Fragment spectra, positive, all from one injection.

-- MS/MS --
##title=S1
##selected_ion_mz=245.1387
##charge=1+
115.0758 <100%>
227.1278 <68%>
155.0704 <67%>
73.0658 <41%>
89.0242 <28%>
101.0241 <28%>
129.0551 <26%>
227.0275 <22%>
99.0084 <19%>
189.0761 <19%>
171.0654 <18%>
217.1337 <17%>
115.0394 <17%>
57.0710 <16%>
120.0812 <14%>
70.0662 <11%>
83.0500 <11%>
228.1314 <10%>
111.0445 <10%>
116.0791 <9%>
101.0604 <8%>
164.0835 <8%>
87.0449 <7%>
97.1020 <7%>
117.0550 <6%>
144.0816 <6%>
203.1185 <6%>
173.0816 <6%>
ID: The ion is best explained as C12H21O5+. Eluted at 369 s.
Annotated peaks: 57.0710 C4H9+ | 73.0658 C4H9O+ | 83.0500 C5H7O+ | 87.0449 C4H7O2+ | 89.0242 C3H5O3+ | 97.1020 C7H13+ | 99.0084 C4H3O3+ | 101.0241 C4H5O3+ | 101.0604 C5H9O2+ | 111.0445 C6H7O2+ | 115.0394 C5H7O3+ | 115.0758 C6H11O2+ | 117.0550 C5H9O3+ | 129.0551 C6H9O3+ | 155.0704 C8H11O3+ (C4H10O2 lost) | 171.0654 C8H11O4+ (C4H10O lost) | 173.0816 C8H13O4+ (C4H8O lost) | 189.0761 C8H13O5+ (C4H8 lost) | 227.1278 C12H19O4+ (H2O lost)

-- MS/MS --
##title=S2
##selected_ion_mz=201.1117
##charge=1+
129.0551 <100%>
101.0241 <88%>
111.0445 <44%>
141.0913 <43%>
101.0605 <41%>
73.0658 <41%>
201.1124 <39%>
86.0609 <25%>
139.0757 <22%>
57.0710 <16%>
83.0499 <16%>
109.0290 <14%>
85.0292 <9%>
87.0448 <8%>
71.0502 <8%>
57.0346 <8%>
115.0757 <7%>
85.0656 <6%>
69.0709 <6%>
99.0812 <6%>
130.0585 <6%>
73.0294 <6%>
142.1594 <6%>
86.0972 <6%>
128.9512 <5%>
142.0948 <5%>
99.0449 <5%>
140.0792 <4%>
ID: The ion is C10H17O4+. (p = 0.94). Eluted at 378 s.
Annotated peaks: 57.0346 C3H5O+ | 57.0710 C4H9+ | 69.0709 C5H9+ | 71.0502 C4H7O+ | 73.0294 C3H5O2+ | 73.0658 C4H9O+ | 83.0499 C5H7O+ | 85.0292 C4H5O2+ | 85.0656 C5H9O+ | 87.0448 C4H7O2+ | 99.0449 C5H7O2+ | 99.0812 C6H11O+ | 101.0241 C4H5O3+ | 101.0605 C5H9O2+ | 109.0290 C6H5O2+ (C4H12O2 lost) | 111.0445 C6H7O2+ (C4H10O2 lost) | 115.0757 C6H11O2+ (C4H6O2 lost) | 129.0551 C6H9O3+ (C4H8O lost) | 139.0757 C8H11O2+ (C2H6O2 lost) | 141.0913 C8H13O2+ (C2H4O2 lost) | 201.1124 precursor

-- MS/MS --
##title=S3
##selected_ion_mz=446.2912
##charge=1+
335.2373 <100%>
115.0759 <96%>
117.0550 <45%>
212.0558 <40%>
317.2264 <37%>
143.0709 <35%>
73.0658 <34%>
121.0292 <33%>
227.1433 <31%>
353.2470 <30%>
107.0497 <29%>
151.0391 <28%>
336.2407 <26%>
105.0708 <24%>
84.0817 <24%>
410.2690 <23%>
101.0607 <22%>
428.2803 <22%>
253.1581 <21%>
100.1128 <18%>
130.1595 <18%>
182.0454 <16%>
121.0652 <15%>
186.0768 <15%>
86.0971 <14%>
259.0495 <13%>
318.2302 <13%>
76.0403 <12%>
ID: Tentative composition C26H40NO5+. Another ion of the same compound would help confirm this. (p = 0.54). Eluted at 395 s.
Annotated peaks: 73.0658 C4H9O+ | 76.0403 C2H6NO2+ | 84.0817 C5H10N+ | 86.0971 C5H12N+ | 100.1128 C6H14N+ | 101.0607 C5H9O2+ | 105.0708 C8H9+ | 107.0497 C7H7O+ | 115.0759 C6H11O2+ | 117.0550 C5H9O3+ | 121.0292 C7H5O2+ | 121.0652 C8H9O+ | 130.1595 C8H20N+ | 151.0391 C8H7O3+ | 182.0454 C8H8NO4+ | 186.0768 C8H12NO4+ | 212.0558 C9H10NO5+ | 227.1433 C16H19O+ | 317.2264 C24H29+ | 335.2373 C24H31O+ | 353.2470 C24H33O2+ (C2H7NO3 lost) | 410.2690 C26H36NO3+ (2 H2O lost) | 428.2803 C26H38NO4+ (H2O lost)

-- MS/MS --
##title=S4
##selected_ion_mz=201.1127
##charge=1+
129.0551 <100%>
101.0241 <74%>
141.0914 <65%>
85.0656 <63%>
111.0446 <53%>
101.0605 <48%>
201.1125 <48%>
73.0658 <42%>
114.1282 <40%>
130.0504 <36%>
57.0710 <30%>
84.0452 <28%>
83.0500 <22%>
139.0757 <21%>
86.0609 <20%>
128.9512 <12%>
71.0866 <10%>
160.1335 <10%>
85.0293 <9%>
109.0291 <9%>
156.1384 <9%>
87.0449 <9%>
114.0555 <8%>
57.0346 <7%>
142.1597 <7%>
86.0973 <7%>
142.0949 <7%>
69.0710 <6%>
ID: The ion is C10H17O4+. (p = 0.97). Eluted at 396 s.
Annotated peaks: 57.0346 C3H5O+ | 57.0710 C4H9+ | 69.0710 C5H9+ | 71.0866 C5H11+ | 73.0658 C4H9O+ | 83.0500 C5H7O+ | 85.0293 C4H5O2+ | 85.0656 C5H9O+ | 87.0449 C4H7O2+ | 101.0241 C4H5O3+ | 101.0605 C5H9O2+ | 109.0291 C6H5O2+ (C4H12O2 lost) | 111.0446 C6H7O2+ (C4H10O2 lost) | 129.0551 C6H9O3+ (C4H8O lost) | 139.0757 C8H11O2+ (C2H6O2 lost) | 141.0914 C8H13O2+ (C2H4O2 lost) | 201.1125 precursor
Ranked candidates for C10H16O4 [M+H]+: 1,6-dioxacyclododecane-7,12-dione, O=C1CCCCC(=O)OCCCCO1, p=0.10 | not listed, p=0.90

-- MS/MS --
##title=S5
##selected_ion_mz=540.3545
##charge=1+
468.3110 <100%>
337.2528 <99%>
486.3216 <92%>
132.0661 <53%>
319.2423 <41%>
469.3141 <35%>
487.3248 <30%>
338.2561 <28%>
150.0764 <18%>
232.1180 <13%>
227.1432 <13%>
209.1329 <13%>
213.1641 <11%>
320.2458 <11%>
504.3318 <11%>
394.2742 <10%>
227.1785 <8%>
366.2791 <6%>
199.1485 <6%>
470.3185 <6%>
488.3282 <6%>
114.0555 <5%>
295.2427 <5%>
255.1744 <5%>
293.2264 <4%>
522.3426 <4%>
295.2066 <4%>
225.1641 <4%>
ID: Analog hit: Glu-CA | CC(CCC(=O)NC(CCC(=O)O)C(=O)O)C1CCC2C3C(O)CC4CC(O)CCC4(C)C3CC(O)C12C | [M+H]+ | delta +2.0157 | +H2. (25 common, 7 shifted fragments) Ion C29H50NO8+, neutral C29H49NO8. The link is tentative. Eluted at 400 s.
Annotated peaks: 132.0661 C5H10NO3+ | 150.0764 C5H12NO4+ | 199.1485 C15H19+ | 209.1329 C16H17+ | 213.1641 C16H21+ | 225.1641 C17H21+ | 227.1432 C16H19O+ | 232.1180 C10H18NO5+ | 255.1744 C18H23O+ | 293.2264 C22H29+ | 295.2066 C21H27O+ | 295.2427 C22H31+ | 486.3216 C29H44NO5+ (3 H2O lost) | 504.3318 C29H46NO6+ (2 H2O lost)

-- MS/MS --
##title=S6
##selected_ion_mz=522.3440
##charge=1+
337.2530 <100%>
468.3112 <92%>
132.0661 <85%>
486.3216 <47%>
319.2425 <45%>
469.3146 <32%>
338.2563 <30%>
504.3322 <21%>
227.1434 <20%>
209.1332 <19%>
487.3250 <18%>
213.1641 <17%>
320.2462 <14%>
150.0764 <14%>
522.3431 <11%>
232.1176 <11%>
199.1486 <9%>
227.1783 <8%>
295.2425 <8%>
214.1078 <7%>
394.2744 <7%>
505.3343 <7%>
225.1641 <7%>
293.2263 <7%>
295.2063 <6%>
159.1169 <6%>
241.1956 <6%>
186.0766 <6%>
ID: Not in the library, but it fragments like Val-CA (CC(C)C(NC(=O)CCC(C)C1CCC2C3C(O)CC4CC(O)CCC4(C)C3CC(O)C12C)C(=O)O) offset by +13.9793 = +O -H2. 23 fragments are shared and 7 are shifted. Formula C29H47NO7, [M+H]+. Likely change: CH2 oxidized to a carbonyl. The scaffold is a hypothesis. Eluted at 400 s.
Annotated peaks: 132.0661 C5H10NO3+ | 159.1169 C12H15+ | 199.1486 C15H19+ | 209.1332 C16H17+ | 213.1641 C16H21+ | 214.1078 C10H16NO4+ | 225.1641 C17H21+ | 227.1434 C16H19O+ | 241.1956 C18H25+ | 295.2425 C22H31+ | 468.3112 C29H42NO4+ (3 H2O lost) | 486.3216 C29H44NO5+ (2 H2O lost) | 522.3431 precursor

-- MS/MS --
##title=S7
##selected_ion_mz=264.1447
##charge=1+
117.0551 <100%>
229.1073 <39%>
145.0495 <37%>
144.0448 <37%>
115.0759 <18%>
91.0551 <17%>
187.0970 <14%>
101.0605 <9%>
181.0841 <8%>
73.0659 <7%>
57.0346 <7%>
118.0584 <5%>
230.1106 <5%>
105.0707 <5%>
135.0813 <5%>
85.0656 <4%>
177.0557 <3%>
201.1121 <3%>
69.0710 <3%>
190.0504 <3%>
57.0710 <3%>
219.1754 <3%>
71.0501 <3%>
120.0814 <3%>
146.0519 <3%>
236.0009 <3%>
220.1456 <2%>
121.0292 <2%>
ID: The ion is C11H22NO6+. (p = 0.95). Eluted at 409 s.
Annotated peaks: 57.0346 C3H5O+ | 73.0659 C4H9O+ | 91.0551 C7H7+ | 101.0605 C5H9O2+ | 105.0707 C8H9+ | 115.0759 C6H11O2+ | 117.0551 C5H9O3+ | 135.0813 C9H11O+ | 145.0495 C6H9O4+ | 187.0970 C9H15O4+ (C2H7NO2 lost) | 229.1073 C11H17O5+ (H2O + NH3 lost)

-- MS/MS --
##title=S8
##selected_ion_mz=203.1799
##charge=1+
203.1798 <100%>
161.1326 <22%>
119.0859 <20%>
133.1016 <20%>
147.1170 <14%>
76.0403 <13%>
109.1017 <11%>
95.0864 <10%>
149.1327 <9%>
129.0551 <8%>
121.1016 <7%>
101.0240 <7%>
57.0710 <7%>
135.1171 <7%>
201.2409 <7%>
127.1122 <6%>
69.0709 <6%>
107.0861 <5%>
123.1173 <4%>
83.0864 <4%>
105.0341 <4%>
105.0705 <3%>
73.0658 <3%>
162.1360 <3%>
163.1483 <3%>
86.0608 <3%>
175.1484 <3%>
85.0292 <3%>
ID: The ion is C15H23+. (p = 0.99). Eluted at 426 s.
Annotated peaks: 57.0710 C4H9+ | 69.0709 C5H9+ | 83.0864 C6H11+ | 95.0864 C7H11+ | 105.0705 C8H9+ (C7H14 lost) | 107.0861 C8H11+ (C7H12 lost) | 109.1017 C8H13+ (C7H10 lost) | 119.0859 C9H11+ (C6H12 lost) | 121.1016 C9H13+ (C6H10 lost) | 123.1173 C9H15+ (C6H8 lost) | 133.1016 C10H13+ (C5H10 lost) | 135.1171 C10H15+ (C5H8 lost) | 147.1170 C11H15+ (C4H8 lost) | 149.1327 C11H17+ (C4H6 lost) | 161.1326 C12H17+ (C3H6 lost) | 163.1483 C12H19+ (C3H4 lost) | 175.1484 C13H19+ (C2H4 lost) | 203.1798 precursor

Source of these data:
Source: Fusarium fujikuroi
Mass spectrometer: Q Exactive
Study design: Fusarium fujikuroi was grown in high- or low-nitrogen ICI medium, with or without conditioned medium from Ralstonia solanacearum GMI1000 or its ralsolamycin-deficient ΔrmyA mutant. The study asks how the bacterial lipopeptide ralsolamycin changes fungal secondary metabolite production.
Medium: high-nitrogen ICI medium (60 mM NH4NO3)
Treatment: unconditioned medium control
Material: culture extract
Project: Fusarium
